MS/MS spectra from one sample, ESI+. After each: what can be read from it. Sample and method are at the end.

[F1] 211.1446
mass=70.0662;height=170 C4H8N+ (loss of C7H11NO2), mass=72.0819;height=18 C4H10N+ (loss of C7H9NO2), mass=81.0706;height=19 C6H9+ (loss of C5H10N2O2), mass=86.0972;height=362 C5H12N+ (loss of C6H7NO2), mass=87.1004;height=23, mass=88.0765;height=99 C4H10NO+ (loss of C7H9NO), mass=98.0607;height=50 C5H8NO+ (loss of C6H11NO), mass=105.0339;height=18 C7H5O+ (loss of C4H14N2O), mass=130.9823;height=48, mass=137.0601;height=25 C8H9O2+ (loss of C3H10N2), mass=151.0753;height=22 C9H11O2+ (loss of C2H8N2), mass=155.1543;height=19 C9H19N2+ (loss of C2O2), mass=171.1127;height=25 C8H15N2O2+ (loss of C3H4), mass=183.1496;height=82 C10H19N2O+ (loss of CO), mass=184.9927;height=109, mass=186.9649;height=42, mass=187.0022;height=31, mass=211.1445;height=999 C11H19N2O2+ precursor
What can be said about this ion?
Ion C11H19N2O2+, likely [M+H]+ of C11H18N2O2; structure open. Class: Carboxylic acids and derivatives. Estimated probability 0.96. Eluted at 2 s.
Candidates for C11H18N2O2 [M+H]+, with the chance of each: Cyclo(proline-leucine), CC(C)CC1NC(=O)C2CCCN2C1=O 0.15; not listed 0.85

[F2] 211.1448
mass=70.0662;height=174 C4H8N+ (loss of C7H11NO2), mass=86.0973;height=361 C5H12N+ (loss of C6H7NO2), mass=87.1005;height=26, mass=88.0766;height=73 C4H10NO+ (loss of C7H9NO), mass=98.0609;height=57 C5H8NO+ (loss of C6H11NO), mass=130.9825;height=56, mass=148.9691;height=17, mass=166.9818;height=11, mass=171.1130;height=21 C8H15N2O2+ (loss of C3H4), mass=183.1496;height=59 C10H19N2O+ (loss of CO), mass=184.9928;height=118, mass=186.9282;height=24, mass=186.9657;height=48, mass=200.9179;height=11, mass=211.1445;height=999 C11H19N2O2+ precursor
Best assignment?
Ion C11H19N2O2+, likely [M+H]+ of C11H18N2O2; structure open. Class: Carboxylic acids and derivatives. Estimated probability 0.97. Eluted at 34 s.
Candidates for C11H18N2O2 [M+H]+, with the chance of each: Cyclo(proline-leucine), CC(C)CC1NC(=O)C2CCCN2C1=O 0.15; not listed 0.85

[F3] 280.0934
mass=86.0973;height=111 C5H12N+ (loss of C3H8NaO6P), mass=104.1077;height=499 C5H14NO+ choline, mass=149.0235;height=33, mass=187.0721;height=34, mass=195.0033;height=51 C3H9NaO6P+ (loss of C5H11N), mass=215.1033;height=36, mass=221.0188;height=999 C5H11NaO6P+ from *CCOP(=O)([O-])OCC(O)CO, mass=222.0220;height=68, mass=280.0923;height=264 C8H20NNaO6P+ precursor
Identity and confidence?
[M+Na]+ of C8H20NO6P: Glycero-3-phosphocholine, C[N+](C)(C)CCOP(=O)([O-])OCC(O)CO. Class: Glycerophospholipids. Estimated probability 0.94. Eluted at 85 s.
Candidates for C8H20NO6P [M+Na]+, with the chance of each: Glycero-3-phosphocholine, C[N+](C)(C)CCOP(=O)([O-])OCC(O)CO 0.94; not listed 0.06

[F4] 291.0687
mass=86.0608;height=13, mass=99.0447;height=15 C5H7O2+ (loss of C4H9NaO7), mass=103.0396;height=12 C4H7O3+ (loss of C5H9NaO6), mass=130.0503;height=13, mass=143.0323;height=15 C4H8NaO4+ (loss of C5H8O5), mass=145.0497;height=14 C6H9O4+ (loss of C3H7NaO5), mass=151.0728;height=32 C7H12NaO2+ (loss of C2H4O7), mass=157.0110;height=105 C4H6NaO5+ (loss of C5H10O4), mass=157.0474;height=70 C5H10NaO4+ (loss of C4H6O5), mass=175.0580;height=24 C5H12NaO5+ (loss of C4H4O4), mass=187.0579;height=15 C6H12NaO5+ (loss of C3H4O4), mass=205.0687;height=13 C6H14NaO6+ (loss of C3H2O3), mass=226.0697;height=12, mass=229.0685;height=122 C8H14NaO6+ (loss of CH2O3), mass=245.0635;height=16 C8H14NaO7+ (loss of CH2O2), mass=275.0743;height=58, mass=289.0757;height=15, mass=291.0691;height=999 C9H16NaO9+ precursor
Best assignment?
Ion C9H16NaO9+, likely [M+Na]+ of C9H16O9; structure open. Estimated probability 0.99. Eluted at 88 s.
Candidates for C9H16O9 [M+Na]+, with the chance of each: O=C(O)CC(O)C(=O)OCC(O)C(O)C(O)CO 0.11; not listed 0.89

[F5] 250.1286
mass=57.0346;height=298 C3H5O+ (loss of C7H15NO5), mass=69.0345;height=907 C4H5O+ (loss of C6H15NO5), mass=71.0138;height=158 C3H3O2+ (loss of C7H17NO4), mass=81.0344;height=190 C5H5O+ (loss of C5H15NO5), mass=86.0609;height=270 C4H8NO+ (loss of C6H12O5), mass=88.0401;height=184 C3H6NO2+ (loss of C7H14O4), mass=89.0242;height=436 C3H5O3+ (loss of C7H15NO3), mass=99.0448;height=826 C5H7O2+ (loss of C5H13NO4), mass=112.0762;height=510 C6H10NO+ (loss of C4H10O5), mass=117.0550;height=260 C5H9O3+ (loss of C5H11NO3), mass=132.0659;height=408 C5H10NO3+ (loss of C5H10O3), mass=135.0656;height=149 C5H11O4+ (loss of C5H9NO2), mass=145.0498;height=217 C6H9O4+ (loss of C4H11NO2), mass=158.0813;height=999 C7H12NO3+ (loss of C3H8O3), mass=178.0714;height=208 C6H12NO5+ (loss of C4H8O), mass=204.1234;height=349 C9H18NO4+ (loss of CH2O2), mass=206.1026;height=131 C8H16NO5+ (loss of C2H4O), mass=250.1286;height=630 C10H20NO6+ precursor
Identity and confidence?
Ion C10H20NO6+, likely [M+H]+ of C10H19NO6; structure open. Estimated probability 0.96. Eluted at 88 s.
Candidates for C10H19NO6 [M+H]+, with the chance of each: O=C(O)C1CCCN1CC(O)C(O)C(O)CO 0.27; not listed 0.73

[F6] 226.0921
mass=57.0346;height=81 C3H5O+ (loss of C4H11NO6), mass=71.0137;height=36, mass=75.0450;height=152 C3H7O2+ (loss of C4H9NO5), mass=86.0972;height=42, mass=89.0242;height=270 C3H5O3+ (loss of C4H11NO4), mass=93.0555;height=117 C3H9O3+ (loss of C4H7NO4), mass=122.0605;height=54, mass=139.0869;height=48, mass=145.0498;height=68 C6H9O4+ (loss of CH7NO3), mass=173.0447;height=128 C7H9O5+ (loss of 2 H2O + NH3), mass=181.1338;height=54, mass=191.0554;height=999 C7H11O6+ (loss of H2O + NH3), mass=192.0588;height=94, mass=224.1283;height=43
What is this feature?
Ion C7H16NO7+, likely [M+NH4]+ of C7H12O7; structure open. Estimated probability 0.98. Eluted at 89 s.

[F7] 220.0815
mass=57.0346;height=190 C3H5O+ (loss of C5H9NO5), mass=74.0611;height=172 C3H8NO+ (loss of C5H6O5), mass=75.0451;height=182 C3H7O2+ (loss of C5H7NO4), mass=86.0609;height=332 C4H8NO+ (loss of C4H6O5), mass=88.0402;height=238 C3H6NO2+ (loss of C5H8O4), mass=99.0449;height=222 C5H7O2+ (loss of C3H7NO4), mass=101.0241;height=926 C4H5O3+ (loss of C4H9NO3), mass=117.0551;height=777 C5H9O3+ (loss of C3H5NO3), mass=129.0187;height=272 C5H5O4+ (loss of C3H9NO2), mass=130.0504;height=357 C5H8NO3+ (loss of C3H6O3), mass=132.0660;height=457 C5H10NO3+ (loss of C3H4O3), mass=148.0606;height=190 C5H10NO4+ (loss of C3H4O2), mass=160.0607;height=239 C6H10NO4+ (loss of C2H4O2), mass=174.0763;height=178 C7H12NO4+ (loss of CH2O2), mass=178.0714;height=999 C6H12NO5+ (loss of C2H2O), mass=202.0714;height=255 C8H12NO5+ (loss of H2O), mass=203.0557;height=270 C8H11O6+ (loss of NH3), mass=205.1591;height=306
Which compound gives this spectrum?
Ion C8H14NO6+, likely [M+H]+ of C8H13NO6; structure open. Estimated probability 1.00. Eluted at 90 s.

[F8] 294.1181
mass=73.0658;height=380 C4H9O+, mass=86.0609;height=642 C4H8NO+, mass=88.0402;height=370 C3H6NO2+, mass=99.0449;height=435 C5H7O2+ (loss of C6H13NO6), mass=103.0398;height=351 C4H7O3+ (loss of C7H13NO5), mass=116.0710;height=470 C5H10NO2+ (loss of C6H10O6), mass=117.0551;height=523 C5H9O3+ (loss of C6H11NO5), mass=132.0661;height=496 C5H10NO3+ (loss of C6H10O5), mass=145.0497;height=268 C6H9O4+ (loss of C5H11NO4), mass=188.0920;height=285 C8H14NO4+ (loss of C3H6O4), mass=206.1027;height=374 C8H16NO5+ (loss of C3H4O3), mass=223.0714;height=677, mass=229.0684;height=925, mass=230.1024;height=319 C10H16NO5+ (loss of CH2O2 + H2O), mass=234.0971;height=340 C9H16NO6+ (loss of C2H4O2), mass=252.1079;height=495 C9H18NO7+ (loss of C2H2O), mass=275.0742;height=441, mass=276.1079;height=999 C11H18NO7+ (loss of H2O)
Which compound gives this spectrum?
Ion C11H20NO8+, likely [M+H]+ of C11H19NO8; structure open. Estimated probability 0.97. Eluted at 90 s.

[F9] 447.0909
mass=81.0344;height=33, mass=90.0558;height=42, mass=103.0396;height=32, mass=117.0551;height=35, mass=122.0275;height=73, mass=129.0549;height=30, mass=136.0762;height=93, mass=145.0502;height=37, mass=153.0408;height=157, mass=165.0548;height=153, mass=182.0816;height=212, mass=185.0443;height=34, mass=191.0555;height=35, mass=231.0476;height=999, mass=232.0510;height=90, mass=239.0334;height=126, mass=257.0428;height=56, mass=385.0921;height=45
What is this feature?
No confident match or formula. Eluted at 92 s.

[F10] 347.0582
mass=103.0396;height=79 C4H7O3+, mass=111.0058;height=64 C3H4NaO3+, mass=117.0550;height=232 C5H9O3+, mass=121.0653;height=147 C8H9O+, mass=129.0551;height=101 C6H9O3+, mass=138.0917;height=64, mass=157.0109;height=106 C4H6NaO5+ (loss of C7H10O6), mass=183.0479;height=57, mass=185.0424;height=73 C6H10NaO5+ (loss of C5H6O6), mass=195.9489;height=61 C3O10+•, mass=213.0372;height=58 C7H10NaO6+ (loss of C4H6O5), mass=231.0476;height=125 C7H12NaO7+ (loss of C4H4O4), mass=232.9808;height=49, mass=255.0473;height=112 C9H12NaO7+ (loss of C2H4O4), mass=285.0585;height=89 C10H14NaO8+ (loss of CH2O3), mass=301.0535;height=50 C10H14NaO9+ (loss of CH2O2), mass=331.1000;height=123, mass=347.0585;height=999 C11H16NaO11+ precursor
Annotation?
Ion C11H16NaO11+, likely [M+Na]+ of C11H16O11; structure open. Estimated probability 0.96. Eluted at 92 s.

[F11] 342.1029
mass=89.0242;height=286 C3H5O3+, mass=90.0558;height=161, mass=129.0551;height=388 C6H9O3+, mass=130.0867;height=251, mass=145.0499;height=330 C6H9O4+ (loss of C5H11NO7), mass=150.9512;height=252, mass=164.9847;height=276, mass=167.9829;height=145, mass=173.0447;height=400 C7H9O5+ (loss of C4H11NO6), mass=191.0006;height=303, mass=191.0554;height=999 C7H11O6+ (loss of C4H9NO5), mass=193.9987;height=201, mass=224.9880;height=249 C5H5O10+ (loss of C6H15NO), mass=227.9863;height=135, mass=261.0605;height=228 C10H13O8+ (loss of CH7NO3), mass=271.0447;height=164 C11H11O8+ (loss of H9NO3), mass=289.0556;height=651 C11H13O9+ (loss of 2 H2O + NH3), mass=307.0661;height=313 C11H15O10+ (loss of H2O + NH3)
What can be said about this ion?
Ion formula C11H20NO11+; adduct and structure open. This ion alone may not settle the call. Estimated probability 0.92. Eluted at 93 s.

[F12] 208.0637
mass=56.0506;height=35, mass=74.0246;height=50 C2H4NO2+ (loss of C5H10O2S), mass=86.0608;height=125 C4H8NO+ (loss of C3H6O3S), mass=86.0972;height=39, mass=98.0608;height=218 C5H8NO+ (loss of C2H6O3S), mass=102.0557;height=34, mass=124.0398;height=32, mass=144.0659;height=999 C6H10NO3+ (loss of CH4OS), mass=145.0693;height=67, mass=166.0533;height=96 C5H12NO3S+ (loss of C2H2O), mass=185.9646;height=39, mass=188.0710;height=31, mass=206.0815;height=194
Identity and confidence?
Ion C7H14NO4S+, likely [M+H]+ of C7H13NO4S; structure open. Class: Carboxylic acids and derivatives. Estimated probability 0.97. Eluted at 93 s.
Candidates for C7H13NO4S [M+H]+, with the chance of each: N-Acetylmethionine sulfoxide, CC(=O)NC(CCS(C)=O)C(=O)O 0.19; not listed 0.81

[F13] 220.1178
mass=74.0610;height=73 C3H8NO+ (loss of C6H10O4), mass=84.0452;height=68 C4H6NO+ (loss of C5H12O4), mass=86.0608;height=999 C4H8NO+ (loss of C5H10O4), mass=87.0641;height=46, mass=88.0400;height=70 C3H6NO2+ (loss of C6H12O3), mass=102.0556;height=44 C4H8NO2+ (loss of C5H10O3), mass=114.0553;height=35, mass=117.0550;height=95 C5H9O3+ (loss of C4H9NO2), mass=128.0710;height=232 C6H10NO2+ (loss of C3H8O3), mass=130.0502;height=191 C5H8NO3+ (loss of C4H10O2), mass=132.0658;height=138 C5H10NO3+ (loss of C4H8O2), mass=148.0605;height=91 C5H10NO4+ (loss of C4H8O), mass=156.0655;height=32, mass=160.0605;height=70 C6H10NO4+ (loss of C3H8O), mass=174.0762;height=50 C7H12NO4+ (loss of C2H6O), mass=178.0711;height=285 C6H12NO5+ (loss of C3H6), mass=202.0712;height=105, mass=202.1074;height=93 C9H16NO4+ (loss of H2O)
Which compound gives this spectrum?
Ion C9H18NO5+, likely [M+H]+ of C9H17NO5; structure open. Class: Carboxylic acids and derivatives. Estimated probability 0.97. Eluted at 94 s.

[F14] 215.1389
mass=70.0662;height=490 C4H8N+ (loss of C6H11NO3), mass=72.0818;height=237 C4H10N+ (loss of C6H9NO3), mass=86.0972;height=999 C5H12N+ (loss of C5H7NO3), mass=87.1005;height=53, mass=88.0224;height=38, mass=97.0655;height=75 C6H9O+ (loss of C4H10N2O2), mass=98.9850;height=114, mass=102.0556;height=175 C4H8NO2+ (loss of C6H11NO), mass=105.0375;height=113, mass=112.0762;height=61 C6H10NO+ (loss of C4H9NO2), mass=116.0710;height=437 C5H10NO2+ (loss of C5H9NO), mass=134.0273;height=82, mass=144.0658;height=37, mass=151.0729;height=124, mass=153.0528;height=42, mass=156.0810;height=60, mass=198.1127;height=138 C10H16NO3+ (loss of NH3), mass=215.1392;height=327 C10H19N2O3+ precursor
What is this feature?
Ion formula C10H19N2O3+; adduct and structure open. Class: Carboxylic acids and derivatives. Estimated probability 0.98. Eluted at 94 s.

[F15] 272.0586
mass=76.0225;height=36, mass=105.0012;height=33, mass=122.0275;height=649 C3H8NO2S+ (loss of C8H6O3), mass=123.0445;height=89 C7H7O2+ (loss of C4H7NO3S), mass=145.0497;height=51 C6H9O4+ (loss of C5H5NOS), mass=151.0392;height=999 C8H7O3+ (loss of C3H7NO2S), mass=151.0727;height=264, mass=152.0425;height=88, mass=167.0163;height=31, mass=168.0239;height=37, mass=169.0320;height=99 C8H9O2S+ (loss of C3H5NO3), mass=183.0479;height=153 C9H11O2S+ (loss of C2H3NO3), mass=185.0268;height=34, mass=194.9908;height=41, mass=195.9501;height=42, mass=200.0506;height=185 C9H12O3S+•, mass=255.1201;height=37, mass=270.0944;height=123
What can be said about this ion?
Ion C11H14NO5S+, likely [M+H]+ of C11H13NO5S; structure open. Class: Carboxylic acids and derivatives. Estimated probability 1.00. Eluted at 96 s.

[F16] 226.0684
mass=89.0064;height=193, mass=94.0659;height=276 C6H8N+ (loss of C2H5NaO5), mass=96.0816;height=438 C6H10N+ (loss of C2H3NaO5), mass=103.0219;height=150, mass=107.0168;height=174, mass=111.0922;height=284, mass=120.0119;height=199, mass=122.0584;height=999 C5H9NNaO+ (loss of C3H4O4), mass=137.0093;height=559, mass=139.0869;height=198, mass=140.0709;height=491 C7H10NO2+ (loss of CH3NaO3), mass=164.0683;height=467 C7H11NNaO2+ (loss of CH2O3), mass=165.0068;height=201, mass=166.1228;height=122, mass=181.1338;height=895, mass=208.0588;height=172 C8H11NNaO4+ (loss of H2O), mass=208.1448;height=691, mass=210.1127;height=245
What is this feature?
Ion formula C8H13NNaO5+; adduct and structure open. This ion alone may not settle the call. Estimated probability 0.96. Eluted at 97 s.

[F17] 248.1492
mass=57.0346;height=249 C3H5O+ (loss of C8H17NO4), mass=75.0450;height=183 C3H7O2+ (loss of C8H15NO3), mass=86.0609;height=141 C4H8NO+ (loss of C7H14O4), mass=86.0973;height=160 C5H12N+ (loss of C6H10O5), mass=88.0402;height=167 C3H6NO2+ (loss of C8H16O3), mass=101.0241;height=393 C4H5O3+ (loss of C7H17NO2), mass=112.0761;height=248 C6H10NO+ (loss of C5H12O4), mass=129.0551;height=154 C6H9O3+ (loss of C5H13NO2), mass=130.0867;height=302 C6H12NO2+ (loss of C5H10O3), mass=132.0660;height=301 C5H10NO3+ (loss of C6H12O2), mass=157.0498;height=208, mass=158.0814;height=519 C7H12NO3+ (loss of C4H10O2), mass=175.0604;height=107 C7H11O5+ (loss of C4H11N), mass=176.0920;height=999 C7H14NO4+ (loss of C4H8O), mass=178.0713;height=350 C6H12NO5+ (loss of C5H10), mass=187.0020;height=138, mass=203.0488;height=109, mass=248.1494;height=183 C11H22NO5+ precursor
Which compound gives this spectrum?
Ion C11H22NO5+, likely [M+H]+ of C11H21NO5; structure open. Estimated probability 0.81. Eluted at 99 s.

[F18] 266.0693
mass=57.0346;height=67 C3H5O+, mass=61.0117;height=138 C2H5S+, mass=86.0609;height=230 C4H8NO+ (loss of C5H8O5S), mass=88.0402;height=101 C3H6NO2+ (loss of C6H10O4S), mass=100.0223;height=117 C4H6NS+ (loss of C5H10O6), mass=103.0397;height=165 C4H7O3+ (loss of C5H9NO3S), mass=128.0711;height=93 C6H10NO2+ (loss of C3H6O4S), mass=136.0622;height=145, mass=142.9508;height=90, mass=144.0657;height=77 C6H10NO3+ (loss of C3H6O3S), mass=146.0273;height=999 C5H8NO2S+ (loss of C4H8O4), mass=153.0408;height=111 C4H9O6+ (loss of C5H7NS), mass=202.0537;height=91 C8H12NO3S+ (loss of CH2O2 + H2O), mass=202.1077;height=143 C9H16NO4+ (loss of O2S), mass=204.9651;height=652, mass=205.9658;height=91, mass=206.9627;height=95, mass=220.0640;height=256 C8H14NO4S+ (loss of CH2O2)
Best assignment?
Ion C9H16NO6S+, likely [M+H]+ of C9H15NO6S; structure open. Class: Carboxylic acids and derivatives. Estimated probability 0.99. Eluted at 100 s.

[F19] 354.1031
mass=57.0346;height=200 C3H5O+, mass=75.0450;height=195 C3H7O2+, mass=89.0242;height=233 C3H5O3+, mass=101.0240;height=320 C4H5O3+, mass=117.0550;height=166 C5H9O3+, mass=145.0498;height=794 C6H9O4+, mass=157.0496;height=164 C7H9O4+ (loss of C5H11NO7), mass=173.0447;height=205 C7H9O5+ (loss of C5H11NO6), mass=175.0603;height=208 C7H11O5+ (loss of C5H9NO6), mass=187.0605;height=161 C8H11O5+ (loss of C4H9NO6), mass=191.0553;height=999 C7H11O6+ (loss of C5H9NO5), mass=203.0553;height=508 C8H11O6+ (loss of C4H9NO5), mass=245.0657;height=177 C10H13O7+ (loss of C2H7NO4), mass=273.0607;height=244 C11H13O8+ (loss of CH7NO3), mass=301.0550;height=287 C12H13O9+ (loss of 2 H2O + NH3), mass=303.0718;height=132, mass=319.0654;height=329 C12H15O10+ (loss of H2O + NH3), mass=319.1021;height=448
What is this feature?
Ion C12H20NO11+, likely [M+NH4]+ of C12H16O11; structure open. Estimated probability 0.90. Eluted at 101 s.

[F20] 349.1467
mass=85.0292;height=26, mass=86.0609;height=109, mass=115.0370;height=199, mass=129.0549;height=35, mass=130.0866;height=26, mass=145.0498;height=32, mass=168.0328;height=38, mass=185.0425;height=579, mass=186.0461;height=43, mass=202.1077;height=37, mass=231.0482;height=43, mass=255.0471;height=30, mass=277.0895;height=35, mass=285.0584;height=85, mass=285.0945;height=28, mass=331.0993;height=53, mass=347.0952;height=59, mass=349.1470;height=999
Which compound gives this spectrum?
No annotation. Eluted at 101 s.

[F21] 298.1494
mass=73.0658;height=53 C4H9O+, mass=75.0451;height=54 C3H7O2+, mass=89.0242;height=61 C3H5O3+, mass=136.0398;height=55, mass=145.0498;height=344 C6H9O4+ (loss of C5H15NO4), mass=173.0448;height=95, mass=189.0760;height=51 C8H13O5+ (loss of C3H11NO3), mass=191.0553;height=292, mass=210.0399;height=69, mass=215.0553;height=122, mass=237.9598;height=55, mass=243.0500;height=100, mass=245.0654;height=72, mass=245.1021;height=279 C11H17O6+ (loss of 2 H2O + NH3), mass=261.0607;height=213, mass=262.0640;height=78, mass=263.1126;height=999 C11H19O7+ (loss of H2O + NH3), mass=264.1161;height=139
Which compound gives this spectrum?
Ion C11H24NO8+, likely [M+NH4]+ of C11H20O8; structure open. Estimated probability 0.99. Eluted at 106 s.

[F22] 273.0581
mass=57.0346;height=180 C3H5O+, mass=73.0658;height=152 C4H9O+ (loss of C5H5NaO7), mass=84.0453;height=260, mass=86.0609;height=358, mass=101.0241;height=310 C4H5O3+ (loss of C5H9NaO5), mass=101.0605;height=195 C5H9O2+ (loss of C4H5NaO6), mass=103.0397;height=122 C4H7O3+ (loss of C5H7NaO5), mass=105.0376;height=255, mass=117.0551;height=290 C5H9O3+ (loss of C4H5NaO5), mass=119.0530;height=524, mass=145.0499;height=396 C6H9O4+ (loss of C3H5NaO4), mass=151.0393;height=159 C8H7O3+ (loss of CH7NaO5), mass=157.0110;height=527 C4H6NaO5+ (loss of C5H8O3), mass=185.0426;height=283 C6H10NaO5+ (loss of C3H4O3), mass=211.0581;height=193 C8H12NaO5+ (loss of CH2O3), mass=255.0478;height=204 C9H12NaO7+ (loss of H2O), mass=257.0641;height=115, mass=273.0589;height=999 C9H14NaO8+ precursor
Identity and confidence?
Ion C9H14NaO8+, likely [M+Na]+ of C9H14O8; structure open. Estimated probability 0.92. Eluted at 107 s.

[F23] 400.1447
mass=57.0346;height=213 C3H5O+, mass=75.0450;height=201 C3H7O2+, mass=101.0241;height=308 C4H5O3+, mass=117.0551;height=222 C5H9O3+, mass=129.0552;height=166 C6H9O3+, mass=145.0498;height=585 C6H9O4+, mass=157.0497;height=267 C7H9O4+, mass=173.0447;height=238 C7H9O5+, mass=175.0604;height=999 C7H11O5+, mass=185.0444;height=223 C8H9O5+, mass=191.0553;height=352 C7H11O6+, mass=227.0552;height=174, mass=247.0815;height=187 C10H15O7+ (loss of C4H11NO5), mass=257.0650;height=173 C11H13O7+ (loss of C3H13NO5), mass=273.0608;height=178 C11H13O8+ (loss of C3H13NO4), mass=329.0868;height=504 C14H17O9+ (loss of H9NO3), mass=347.0976;height=623 C14H19O10+ (loss of 2 H2O + NH3), mass=365.1082;height=207 C14H21O11+ (loss of H2O + NH3)
Identity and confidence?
Ion C14H26NO12+, likely [M+NH4]+ of C14H22O12; structure open. Estimated probability 0.95. Eluted at 107 s.

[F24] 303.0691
mass=101.0604;height=65 C5H9O2+, mass=111.0058;height=37, mass=129.0551;height=53 C6H9O3+ (loss of C4H7NaO6), mass=195.0265;height=31, mass=231.0476;height=999 C7H12NaO7+ (loss of C3H4O2), mass=232.0510;height=80, mass=239.0526;height=256 C9H12NaO6+ (loss of CH2O2 + H2O), mass=285.0582;height=112 C10H14NaO8+ (loss of H2O), mass=301.0541;height=217
What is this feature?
Ion C10H16NaO9+, likely [M+Na]+ of C10H16O9; structure open. Estimated probability 0.94. Eluted at 110 s.

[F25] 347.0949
mass=57.0347;height=39 C3H5O+, mass=86.0608;height=102, mass=115.0369;height=75 C3H8NaO3+, mass=117.0550;height=114 C5H9O3+, mass=145.0496;height=67 C6H9O4+, mass=168.0327;height=78, mass=185.0425;height=249 C6H10NaO5+ (loss of C6H10O5), mass=185.9645;height=36, mass=203.0549;height=45 C8H11O6+ (loss of C4H9NaO4), mass=231.0475;height=356 C7H12NaO7+ (loss of C5H8O3), mass=255.0474;height=136 C9H12NaO7+ (loss of C3H8O3), mass=257.0630;height=62 C9H14NaO7+ (loss of C3H6O3), mass=273.0587;height=30 C9H14NaO8+ (loss of C3H6O2), mass=313.0546;height=33, mass=329.0840;height=71 C12H18NaO9+ (loss of H2O), mass=345.0795;height=36, mass=345.1122;height=33, mass=347.0945;height=999 C12H20NaO10+ precursor
Annotation?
Ion formula C12H20NaO10+; adduct and structure open. Estimated probability 0.92. Eluted at 110 s.

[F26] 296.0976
mass=57.0346;height=117 C3H5O+, mass=73.0658;height=106 C4H9O+, mass=89.0241;height=125 C3H5O3+, mass=101.0240;height=94 C4H5O3+ (loss of C6H13NO6), mass=105.0375;height=96, mass=117.0550;height=120 C5H9O3+ (loss of C5H9NO6), mass=136.0397;height=126, mass=145.0498;height=999 C6H9O4+ (loss of C4H9NO5), mass=173.0446;height=177 C7H9O5+ (loss of C3H9NO4), mass=191.0553;height=244 C7H11O6+ (loss of C3H7NO3), mass=210.0403;height=79 C9H8NO5+ (loss of CH10O4), mass=215.0552;height=484 C9H11O6+ (loss of CH7NO3), mass=243.0500;height=383 C10H11O7+ (loss of 2 H2O + NH3), mass=245.0656;height=146, mass=245.1022;height=215, mass=261.0605;height=639 C10H13O8+ (loss of H2O + NH3), mass=262.0639;height=84, mass=263.1125;height=537
Which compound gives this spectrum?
Ion C10H18NO9+, likely [M+NH4]+ of C10H14O9; structure open. Estimated probability 0.95. Eluted at 111 s.

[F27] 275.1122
mass=57.0346;height=308 C3H5O+, mass=73.0658;height=470 C4H9O+, mass=75.0450;height=365 C3H7O2+, mass=84.0452;height=211, mass=85.0292;height=207 C4H5O2+ (loss of C8H14O5), mass=101.0241;height=790 C4H5O3+ (loss of C8H14O4), mass=101.0604;height=999 C5H9O2+ (loss of C7H10O5), mass=103.0397;height=157 C4H7O3+ (loss of C8H12O4), mass=119.0529;height=360, mass=145.0498;height=351 C6H9O4+ (loss of C6H10O3), mass=155.0704;height=169 C8H11O3+ (loss of C4H8O4), mass=157.0110;height=169, mass=175.0604;height=463 C7H11O5+ (loss of C5H8O2), mass=185.0435;height=201, mass=211.0580;height=208, mass=257.0638;height=195, mass=273.0586;height=230, mass=275.1124;height=149 C12H19O7+ precursor
Identity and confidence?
Ion formula C12H19O7+; adduct and structure open. Estimated probability 0.92. Eluted at 111 s.

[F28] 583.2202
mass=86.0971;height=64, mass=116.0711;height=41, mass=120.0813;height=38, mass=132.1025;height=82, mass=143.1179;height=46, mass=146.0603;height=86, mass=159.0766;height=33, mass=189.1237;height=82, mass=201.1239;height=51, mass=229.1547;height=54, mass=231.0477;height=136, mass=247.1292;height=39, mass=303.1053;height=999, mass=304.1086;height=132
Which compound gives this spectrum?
Unassigned. Eluted at 115 s.

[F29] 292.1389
mass=57.0346;height=115 C3H5O+, mass=73.0658;height=201 C4H9O+, mass=86.0608;height=665 C4H8NO+, mass=88.0401;height=198 C3H6NO2+, mass=101.0240;height=273 C4H5O3+ (loss of C8H17NO4), mass=114.0553;height=199 C5H8NO2+ (loss of C7H14O5), mass=115.0393;height=104 C5H7O3+ (loss of C7H15NO4), mass=132.0660;height=384 C5H10NO3+ (loss of C7H12O4), mass=145.0498;height=144 C6H9O4+ (loss of C6H13NO3), mass=155.0703;height=169 C8H11O3+ (loss of C4H11NO4), mass=156.0655;height=223 C7H10NO3+ (loss of C5H12O4), mass=160.0606;height=683 C6H10NO4+ (loss of C6H12O3), mass=174.0763;height=266 C7H12NO4+ (loss of C5H10O3), mass=178.0713;height=719 C6H12NO5+ (loss of C6H10O2), mass=202.0713;height=999 C8H12NO5+ (loss of C4H10O2), mass=220.0818;height=210 C8H14NO6+ (loss of C4H8O), mass=250.1283;height=113 C10H20NO6+ (loss of C2H2O), mass=274.1285;height=680 C12H20NO6+ (loss of H2O)
What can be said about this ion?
Ion C12H22NO7+, likely [M+H]+ of C12H21NO7; structure open. Class: Carboxylic acids and derivatives. Estimated probability 1.00. Eluted at 115 s.

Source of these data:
Organism: Fusarium fujikuroi
Acquired on: Q Exactive
This injection: material: culture extract; treatment: conditioned medium of R. solanacearum ΔrmyA mutant (no ralsolamycin); medium: high-nitrogen ICI medium (60 mM NH4NO3)
Study: Fusarium
